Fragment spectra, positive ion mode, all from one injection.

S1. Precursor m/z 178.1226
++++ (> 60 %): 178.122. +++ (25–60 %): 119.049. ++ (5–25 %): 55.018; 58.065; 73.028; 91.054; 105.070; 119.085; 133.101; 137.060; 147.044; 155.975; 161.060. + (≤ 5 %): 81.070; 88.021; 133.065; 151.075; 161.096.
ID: Composition C11H16NO+; not identified further. Confidence 0.94. Observed at 141 s.
Peak formulas, by exact mass: 178.122 precursor; 161.096 C11H13O+ loss of NH3; 133.101 C10H13+ loss of CH3NO; 133.065 C9H9O+ loss of C2H7N; 119.085 C9H11+ loss of C2H5NO; 119.049 C8H7O+ loss of C3H9N; 105.070 C8H9+ loss of C3H7NO; 91.054 C7H7+ loss of C4H9NO; 81.070 C6H9+ loss of C5H7NO; 58.065 C3H8N+; 55.018 C3H3O+
Structure candidates for C11H16NO [M]+, most likely first: 33% trimethyl(phenacyl)azanium, C[N+](C)(C)CC(=O)c1ccccc1; 67% none of these

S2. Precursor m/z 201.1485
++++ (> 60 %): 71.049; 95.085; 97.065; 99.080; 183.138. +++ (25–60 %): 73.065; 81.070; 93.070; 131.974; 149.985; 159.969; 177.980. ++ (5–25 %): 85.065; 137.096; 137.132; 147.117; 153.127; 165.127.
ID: Composition C11H21O3+; not identified further. Confidence 1.00. Observed at 143 s.
Peak formulas, by exact mass: 183.138 C11H19O2+ loss of H2O; 165.127 C11H17O+ loss of 2 H2O; 153.127 C10H17O+ loss of CH4O2; 147.117 C11H15+ loss of 3 H2O; 137.132 C10H17+ loss of CH2O2 + H2O; 137.096 C9H13O+ loss of C2H8O2; 99.080 C6H11O+; 97.065 C6H9O+; 95.085 C7H11+; 93.070 C7H9+; 85.065 C5H9O+; 81.070 C6H9+; 73.065 C4H9O+; 71.049 C4H7O+

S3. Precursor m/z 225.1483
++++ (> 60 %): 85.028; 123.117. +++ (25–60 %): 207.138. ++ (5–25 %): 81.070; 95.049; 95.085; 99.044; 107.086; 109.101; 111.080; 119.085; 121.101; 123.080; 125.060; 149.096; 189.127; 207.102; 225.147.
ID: Composition C13H21O3+; not identified further. Confidence 1.00. Observed at 145 s.
Peak formulas, by exact mass: 225.147 precursor; 207.138 C13H19O2+ loss of H2O; 189.127 C13H17O+ loss of 2 H2O; 149.096 C10H13O+ loss of C3H8O2; 125.060 C7H9O2+; 123.117 C9H15+; 123.080 C8H11O+; 119.085 C9H11+; 111.080 C7H11O+; 109.101 C8H13+; 107.086 C8H11+; 99.044 C5H7O2+; 95.085 C7H11+; 95.049 C6H7O+; 85.028 C4H5O2+; 81.070 C6H9+

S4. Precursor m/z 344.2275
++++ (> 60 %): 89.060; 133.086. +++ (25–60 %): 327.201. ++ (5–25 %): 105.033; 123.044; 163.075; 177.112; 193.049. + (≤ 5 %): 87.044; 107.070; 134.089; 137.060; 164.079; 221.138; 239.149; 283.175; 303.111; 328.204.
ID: C14H30O8, seen as [M+NH4]+; assigned to heptaethylene glycol, OCCOCCOCCOCCOCCOCCOCCO. Confidence 0.94. Observed at 146 s.
Peak formulas, by exact mass: 327.201 C14H31O8+ loss of NH3; 283.175 C12H27O7+ from *OCCOCCOCCOCCOCCOCCO; 177.112 C8H17O4+ from *CCOCCOCCOCCO; 163.075 C10H11O2+; 133.086 C6H13O3+ from *CCOCCOCCO; 123.044 C7H7O2+; 105.033 C7H5O+; 89.060 C4H9O2+ from *CCOCCO
Structure candidates for C14H30O8 [M+NH4]+, most likely first: 94% heptaethylene glycol, OCCOCCOCCOCCOCCOCCOCCO; 6% none of these

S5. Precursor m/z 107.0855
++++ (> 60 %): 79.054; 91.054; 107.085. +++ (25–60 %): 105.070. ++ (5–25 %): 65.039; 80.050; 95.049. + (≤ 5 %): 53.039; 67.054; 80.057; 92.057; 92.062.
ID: Composition C8H11+; not identified further. Possibly formed in the source. Confidence 1.00. Observed at 146 s.
Peak formulas, by exact mass: 107.085 precursor; 91.054 C7H7+ loss of CH4; 79.054 C6H7+ loss of C2H4; 67.054 C5H7+ loss of C3H4; 65.039 C5H5+ loss of C3H6

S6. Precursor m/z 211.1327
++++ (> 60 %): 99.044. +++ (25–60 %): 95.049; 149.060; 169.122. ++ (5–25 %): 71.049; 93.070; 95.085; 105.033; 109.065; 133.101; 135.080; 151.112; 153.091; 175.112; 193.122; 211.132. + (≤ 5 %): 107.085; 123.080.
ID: Composition C12H19O3+; not identified further. Confidence 1.00. Observed at 147 s.
Peak formulas, by exact mass: 211.132 precursor; 193.122 C12H17O2+ loss of H2O; 175.112 C12H15O+ loss of 2 H2O; 169.122 C10H17O2+ loss of C2H2O; 153.091 C9H13O2+ loss of C3H6O; 151.112 C10H15O+ loss of C2H4O2; 149.060 C9H9O2+ loss of C3H10O; 135.080 C9H11O+ loss of C3H8O2; 133.101 C10H13+ loss of C2H6O3; 123.080 C8H11O+ loss of C4H8O2; 109.065 C7H9O+; 107.085 C8H11+; 105.033 C7H5O+; 99.044 C5H7O2+; 95.085 C7H11+; 95.049 C6H7O+; 93.070 C7H9+; 71.049 C4H7O+

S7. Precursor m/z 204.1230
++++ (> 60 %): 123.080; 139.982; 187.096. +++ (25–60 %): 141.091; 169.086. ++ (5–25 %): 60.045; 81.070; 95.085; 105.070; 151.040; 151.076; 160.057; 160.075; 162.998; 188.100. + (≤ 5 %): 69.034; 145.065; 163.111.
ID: Ion C9H18NO4+, likely [M+NH4]+ of C9H14O4; structure open. Confidence 0.97. Observed at 147 s.
Peak formulas, by exact mass: 187.096 C9H15O4+ loss of NH3; 169.086 C9H13O3+ loss of H2O + NH3; 151.076 C9H11O2+ loss of 2 H2O + NH3; 141.091 C8H13O2+ loss of CH5NO2; 123.080 C8H11O+ loss of CH7NO3; 105.070 C8H9+ loss of CH9NO4; 95.085 C7H11+; 81.070 C6H9+; 69.034 C4H5O+

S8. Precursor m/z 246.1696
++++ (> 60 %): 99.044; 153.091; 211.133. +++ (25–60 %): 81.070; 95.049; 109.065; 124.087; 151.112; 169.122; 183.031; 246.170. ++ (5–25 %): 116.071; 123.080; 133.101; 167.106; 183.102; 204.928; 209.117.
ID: Composition C12H24NO4+; not identified further. Confidence 1.00. Observed at 147 s.
Peak formulas, by exact mass: 246.170 precursor; 211.133 C12H19O3+ loss of H2O + NH3; 183.102 C10H15O3+ loss of C2H9NO; 169.122 C10H17O2+ loss of C2H7NO2; 167.106 C10H15O2+ loss of C2H9NO2; 153.091 C9H13O2+ loss of C3H11NO2; 151.112 C10H15O+ loss of C2H9NO3; 133.101 C10H13+; 123.080 C8H11O+; 109.065 C7H9O+; 99.044 C5H7O2+; 95.049 C6H7O+; 81.070 C6H9+

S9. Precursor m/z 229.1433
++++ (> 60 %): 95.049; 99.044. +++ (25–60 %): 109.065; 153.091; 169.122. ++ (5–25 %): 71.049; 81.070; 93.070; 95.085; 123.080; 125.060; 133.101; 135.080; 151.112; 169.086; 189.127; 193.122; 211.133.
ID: Composition C12H21O4+; not identified further. Confidence 1.00. Observed at 148 s.
Peak formulas, by exact mass: 211.133 C12H19O3+ loss of H2O; 193.122 C12H17O2+ loss of 2 H2O; 169.122 C10H17O2+ loss of C2H4O2; 169.086 C9H13O3+ loss of C3H8O; 153.091 C9H13O2+ loss of C3H8O2; 151.112 C10H15O+ loss of C2H6O3; 135.080 C9H11O+ loss of C3H10O3; 133.101 C10H13+ loss of C2H8O4; 125.060 C7H9O2+; 123.080 C8H11O+; 109.065 C7H9O+; 99.044 C5H7O2+; 95.085 C7H11+; 95.049 C6H7O+; 93.070 C7H9+; 81.070 C6H9+; 71.049 C4H7O+

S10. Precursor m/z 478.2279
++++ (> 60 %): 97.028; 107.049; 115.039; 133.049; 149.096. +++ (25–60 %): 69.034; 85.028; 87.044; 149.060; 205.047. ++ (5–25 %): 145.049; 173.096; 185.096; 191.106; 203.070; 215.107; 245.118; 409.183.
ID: C21H32O11, [M+NH4]+, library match (level 2). SMILES CC(CCc1ccc(O)cc1)OC1OC(COC2OCC(O)(CO)C2O)C(O)C(O)C1O No standard was run, so an isomer is possible. Observed at 149 s.
Peak formulas, by exact mass: 245.118 C15H17O3+; 215.107 C14H15O2+; 203.070 C12H11O3+; 191.106 C12H15O2+; 185.096 C13H13O+; 173.096 C12H13O+; 149.096 C10H13O+; 149.060 C9H9O2+; 145.049 C6H9O4+; 133.049 C5H9O4+; 115.039 C5H7O3+; 107.049 C7H7O+; 97.028 C5H5O2+; 87.044 C4H7O2+; 85.028 C4H5O2+; 69.034 C4H5O+

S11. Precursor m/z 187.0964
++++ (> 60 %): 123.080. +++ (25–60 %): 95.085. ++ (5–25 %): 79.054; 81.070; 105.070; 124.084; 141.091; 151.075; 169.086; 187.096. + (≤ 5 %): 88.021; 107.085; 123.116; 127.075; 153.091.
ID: Composition C9H15O4+; not identified further. Confidence 1.00. Observed at 150 s.
Peak formulas, by exact mass: 187.096 precursor; 169.086 C9H13O3+ loss of H2O; 151.075 C9H11O2+ loss of 2 H2O; 141.091 C8H13O2+ loss of CH2O2; 123.080 C8H11O+ loss of CH2O2 + H2O; 105.070 C8H9+ loss of CH6O4; 95.085 C7H11+ loss of C2H4O4; 81.070 C6H9+; 79.054 C6H7+

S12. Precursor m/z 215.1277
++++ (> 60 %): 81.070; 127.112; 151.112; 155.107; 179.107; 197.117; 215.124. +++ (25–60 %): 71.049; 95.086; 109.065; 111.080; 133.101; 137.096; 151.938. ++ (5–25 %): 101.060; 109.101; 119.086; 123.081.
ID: No confident match or formula. Observed at 153 s.

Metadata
Source given for the study: built environment
Acquired on: Q Exactive
Study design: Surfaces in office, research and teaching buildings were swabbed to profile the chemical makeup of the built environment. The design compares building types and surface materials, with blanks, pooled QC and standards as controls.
Extract: 50% ethanol
Method: C18 positive ESI Q Exactive Plus
Project: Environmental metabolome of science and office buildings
